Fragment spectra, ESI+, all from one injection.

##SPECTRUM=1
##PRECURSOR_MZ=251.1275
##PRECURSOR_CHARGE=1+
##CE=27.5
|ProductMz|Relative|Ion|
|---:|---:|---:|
|56.9656|38||
|71.0499|27|C4H7O+|
|79.0550|33|C6H7+|
|81.0705|56|C6H9+|
|83.0498|26|C5H7O+|
|91.0548|50|C7H7+|
|93.0704|66|C7H9+|
|95.0497|26|C6H7O+|
|98.9758|99||
|98.9846|66||
|105.0702|59|C8H9+|
|107.0860|26|C8H11+|
|109.0651|71|C7H9O+|
|116.9863|96||
|117.0702|30|C9H9+|
|131.0856|34|C10H11+|
|134.9964|68||
|135.0804|30|C9H11O+|
|137.0597|64|C8H9O2+|
|145.1011|100|C11H13+|
|159.1171|31|C12H15+|
|163.1116|29|C11H15O+|
|173.0961|54|C12H13O+|
|187.1118|47|C13H15O+|
|191.1067|55|C12H15O2+|
|205.1220|35|C13H17O2+|
|215.1066|42|C14H15O2+|
|233.1168|44|C14H17O3+|
Call: The ion is C14H19O4+.

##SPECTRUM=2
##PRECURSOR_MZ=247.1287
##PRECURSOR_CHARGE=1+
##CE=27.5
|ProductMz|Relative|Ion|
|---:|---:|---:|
|57.0708|3||
|67.0551|3||
|72.0452|2||
|72.0815|2||
|74.0244|10|C2H4NO2+|
|82.0657|2||
|84.0814|100|C5H10N+|
|100.0397|2||
|100.0761|2||
|102.0918|8|C5H12NO+|
|108.0813|2||
|118.0500|2||
|230.1022|4||
Call: The ion is C10H19N2O5+.

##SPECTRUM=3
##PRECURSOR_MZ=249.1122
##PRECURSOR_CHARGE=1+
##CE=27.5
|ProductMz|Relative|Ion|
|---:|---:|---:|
|69.0342|6|C4H5O+|
|85.0290|7|C4H5O2+|
|91.0548|9|C7H7+|
|97.0288|4|C5H5O2+|
|115.0545|7|C9H7+|
|116.0624|4|C9H8+•|
|127.0391|5|C6H7O3+|
|128.0621|11|C10H8+•|
|129.0700|24|C10H9+|
|131.0856|20|C10H11+|
|141.0698|10|C11H9+|
|142.0776|5|C11H10+•|
|144.0570|9|C10H8O+•|
|145.0647|8|C10H9O+|
|157.0649|9|C11H9O+|
|159.0804|31|C11H11O+|
|161.0596|5|C10H9O2+|
|161.0960|8|C11H13O+|
|170.0725|9|C12H10O+•|
|171.0804|7|C12H11O+|
|173.0596|5|C11H9O2+|
|187.0753|19|C12H11O2+|
|189.0546|5|C11H9O3+|
|189.0909|10|C12H13O2+|
|203.0700|6|C12H11O3+|
|204.0780|14|C12H12O3+•|
|231.1011|7|C14H15O3+|
|249.1119|100|C14H17O4+ (precursor)|
Call: The ion is C14H17O4+.

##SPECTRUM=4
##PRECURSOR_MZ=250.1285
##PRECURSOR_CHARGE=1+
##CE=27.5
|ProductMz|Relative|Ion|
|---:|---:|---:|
|69.0342|3||
|70.0660|4||
|84.0814|3||
|85.0290|18|C4H5O2+|
|88.0763|100|C4H10NO+|
|97.0290|3||
|98.9846|6||
|109.0287|2||
|127.0391|3||
|177.0783|8||
|206.1175|30||
Call: Ion C10H20NO6+, likely [M+H]+ of C10H19NO6; structure open.
Chance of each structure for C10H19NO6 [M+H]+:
2-(hydroxymethyl)-6-morpholin-4-yloxane-3,4,5-triol, OCC1OC(N2CCOCC2)C(O)C(O)C1O (0.09)
N-[3,4,5-trihydroxy-6-(hydroxymethyl)oxan-2-yl]butanamide, CCCC(=O)NC1OC(CO)C(O)C(O)C1O (0.03)
something else (0.88)

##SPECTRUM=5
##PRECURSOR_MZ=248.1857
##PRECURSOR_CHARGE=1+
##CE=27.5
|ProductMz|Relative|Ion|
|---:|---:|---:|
|55.0551|4|C4H7+|
|56.0503|15|C3H6N+|
|56.9655|2||
|67.0550|8|C5H7+|
|69.0344|5|C4H5O+|
|69.0707|5|C5H9+|
|70.0657|3||
|71.0498|2||
|79.0549|3||
|81.0342|5|C5H5O+|
|81.0705|9|C6H9+|
|83.0861|2||
|84.0813|4|C5H10N+|
|85.0291|4|C4H5O2+|
|86.0970|3||
|91.0547|6|C7H7+|
|97.0288|5|C5H5O2+|
|97.0651|2||
|105.0703|3||
|116.1072|3||
|116.9862|2||
|123.1169|2||
|127.0387|2||
|133.1009|3||
|156.0807|3||
|168.1384|58|C10H18NO+|
|186.1489|100|C10H20NO2+|
|230.1750|10|C12H24NO3+|
Call: Ion C12H26NO4+, likely [M+H]+ of C12H25NO4; structure open.

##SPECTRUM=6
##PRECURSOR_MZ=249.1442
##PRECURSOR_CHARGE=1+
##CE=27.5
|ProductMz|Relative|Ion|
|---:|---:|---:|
|69.0707|56|C5H9+|
|70.0590|8||
|70.0630|7||
|72.0452|6|C3H6NO+|
|74.0245|39|C2H4NO2+|
|82.0294|26|C4H4NO+|
|84.0449|27|C4H6NO+|
|84.0813|11|C5H10N+|
|85.0656|6|C5H9O+|
|86.0971|100|C5H12N+|
|87.0810|10|C5H11O+|
|88.1129|7|C5H14N+|
|96.0449|24|C5H6NO+|
|99.0559|8|C4H7N2O+|
|100.0398|14|C4H6NO2+|
|104.1075|85|C5H14NO+|
|118.0500|15|C4H8NO3+|
|146.0449|41|C5H8NO4+|
|150.0916|9|C9H12NO+|
|167.1179|23|C9H15N2O+|
|168.1020|22|C9H14NO2+|
|185.1285|44|C9H17N2O2+|
|186.1123|10|C9H16NO3+|
|213.1238|23|C10H17N2O3+|
|214.1072|15|C10H16NO4+|
|231.1340|32|C10H19N2O4+|
|232.1179|40|C10H18NO5+|
|249.1449|34|C10H21N2O5+ (precursor)|
Call: Ion C10H21N2O5+, likely [M+H]+ of C10H20N2O5; structure open. Likely class: Carboxylic acids and derivatives.

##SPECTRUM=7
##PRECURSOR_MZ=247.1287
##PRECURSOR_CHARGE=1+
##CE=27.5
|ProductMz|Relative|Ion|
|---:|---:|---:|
|57.0708|2||
|74.0244|7|C2H4NO2+|
|84.0814|100|C5H10N+|
|86.0971|2||
|146.0445|2||
Call: The ion is C10H19N2O5+. Likely class: Carboxylic acids and derivatives.

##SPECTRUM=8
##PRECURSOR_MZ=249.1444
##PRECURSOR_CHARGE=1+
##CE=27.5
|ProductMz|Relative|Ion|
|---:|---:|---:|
|69.0706|36|C5H9+|
|74.0244|29|C2H4NO2+|
|82.0293|10|C4H4NO+|
|84.0450|7|C4H6NO+|
|84.0814|14|C5H10N+|
|86.0970|100|C5H12N+|
|96.0449|15|C5H6NO+|
|98.9757|11||
|99.0558|9|C4H7N2O+|
|100.0398|5|C4H6NO2+|
|104.1074|41|C5H14NO+|
|116.9862|8||
|118.0501|10|C4H8NO3+|
|122.0964|6|C8H12N+|
|145.0607|5|C5H9N2O3+|
|146.0447|21|C5H8NO4+|
|150.0913|8|C9H12NO+|
|167.1178|19|C9H15N2O+|
|168.1019|5|C9H14NO2+|
|185.1284|19|C9H17N2O2+|
|186.1131|5|C9H16NO3+|
|196.0962|6|C10H14NO3+|
|207.0171|7||
|213.1233|22|C10H17N2O3+|
|214.1073|20|C10H16NO4+|
|231.1339|40|C10H19N2O4+|
|232.1175|15|C10H18NO5+|
|249.1447|15|C10H21N2O5+ (precursor)|
Call: Ion C10H21N2O5+, likely [M+H]+ of C10H20N2O5; structure open. Likely class: Carboxylic acids and derivatives.

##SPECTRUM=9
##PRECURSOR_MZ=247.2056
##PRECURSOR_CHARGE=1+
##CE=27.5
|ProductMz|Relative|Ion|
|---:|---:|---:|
|55.0551|25|C4H7+|
|67.0550|16|C5H7+|
|69.0705|6|C5H9+|
|79.0549|40|C6H7+|
|81.0705|15|C6H9+|
|83.0861|5|C6H11+|
|91.0547|9|C7H7+|
|93.0705|24|C7H9+|
|95.0495|5|C6H7O+|
|95.0859|8|C7H11+|
|97.1015|8|C7H13+|
|104.9927|6||
|105.0703|12|C8H9+|
|107.0495|42|C7H7O+|
|107.0859|17|C8H11+|
|109.1016|9|C8H13+|
|117.0700|3||
|119.0858|4|C9H11+|
|121.1013|12|C9H13+|
|131.0855|5|C10H11+|
|133.1012|5|C10H13+|
|135.1168|6|C10H15+|
|145.1010|5|C11H13+|
|149.0961|100|C10H13O+|
|159.1167|4|C12H15+|
|163.1122|4||
|229.1953|7|C17H25+|
|247.2056|92|C17H27O+ (precursor)|
Call: The ion is C17H27O+.

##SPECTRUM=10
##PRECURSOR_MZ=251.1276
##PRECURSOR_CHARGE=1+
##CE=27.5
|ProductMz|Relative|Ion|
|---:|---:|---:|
|56.9656|26||
|79.0549|29|C6H7+|
|81.0705|50|C6H9+|
|84.0451|23||
|91.0548|29|C7H7+|
|93.0703|52|C7H9+|
|95.0497|25|C6H7O+|
|97.0652|34|C6H9O+|
|98.9758|59||
|98.9846|81||
|105.0703|53|C8H9+|
|109.0651|37|C7H9O+|
|116.9863|60||
|121.0652|34|C8H9O+|
|122.0966|54||
|131.0856|35|C10H11+|
|134.9968|41||
|137.0598|53|C8H9O2+|
|145.1012|81|C11H13+|
|159.1171|45|C12H15+|
|173.0963|37|C12H13O+|
|187.1118|100|C13H15O+|
|191.0856|68||
|191.1066|28|C12H15O2+|
|205.1218|37|C13H17O2+|
|215.1067|73|C14H15O2+|
|219.0810|26||
|233.1170|43|C14H17O3+|
Call: The ion is C14H19O4+.

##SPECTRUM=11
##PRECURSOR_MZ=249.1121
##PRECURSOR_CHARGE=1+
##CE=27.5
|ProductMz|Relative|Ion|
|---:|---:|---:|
|69.0343|29|C4H5O+|
|81.0342|15|C5H5O+|
|85.0291|36|C4H5O2+|
|87.0083|14|C3H3O3+|
|91.0548|16|C7H7+|
|97.0289|18|C5H5O2+|
|99.0446|10|C5H7O2+|
|105.0187|7|C3H5O4+|
|105.0703|8|C8H9+|
|109.0288|9|C6H5O2+|
|127.0392|19|C6H7O3+|
|128.0621|11|C10H8+•|
|129.0700|21|C10H9+|
|131.0856|20|C10H11+|
|141.0698|11|C11H9+|
|144.0571|9|C10H8O+•|
|145.0649|8|C10H9O+|
|157.0650|9|C11H9O+|
|159.0805|27|C11H11O+|
|161.0961|9|C11H13O+|
|170.0727|8|C12H10O+•|
|171.0803|7|C12H11O+|
|187.0755|19|C12H11O2+|
|189.0910|11|C12H13O2+|
|203.0699|7|C12H11O3+|
|204.0782|12|C12H12O3+•|
|231.1014|8|C14H15O3+|
|249.1123|100|C14H17O4+ (precursor)|
Call: The ion is C14H17O4+.

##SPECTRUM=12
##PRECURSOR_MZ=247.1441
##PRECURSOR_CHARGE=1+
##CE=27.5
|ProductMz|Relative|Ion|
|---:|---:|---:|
|58.0658|2||
|72.0815|5|C4H10N+|
|79.0549|3|C6H7+|
|80.0501|6|C5H6N+|
|84.0813|3|C5H10N+|
|85.0653|2||
|86.0968|1||
|91.0548|11|C7H7+|
|95.0609|4|C5H7N2+|
|95.0736|5||
|99.0919|3|C5H11N2+|
|103.0545|5|C8H7+|
|105.0703|4|C8H9+|
|106.0656|6|C7H8N+|
|107.0493|2||
|109.0763|3|C6H9N2+|
|110.0842|7||
|120.0810|3|C8H10N+|
|129.0698|5|C10H9+|
|143.0728|1||
|156.0808|2||
|158.0839|2||
|169.0884|4||
|172.1120|2||
|184.1121|51|C13H14N+|
|186.1485|2||
|201.1387|24|C13H17N2+|
|247.1442|100|C14H19N2O2+ (precursor)|
Call: Best ion formula, uncertain: C14H19N2O2+.

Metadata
Study organism: Hemerocallis fulva
Mass spectrometer: Q Exactive
Data set: Reference metabolome of Hemerocallis fulva, several tissues, redundant spectra removed
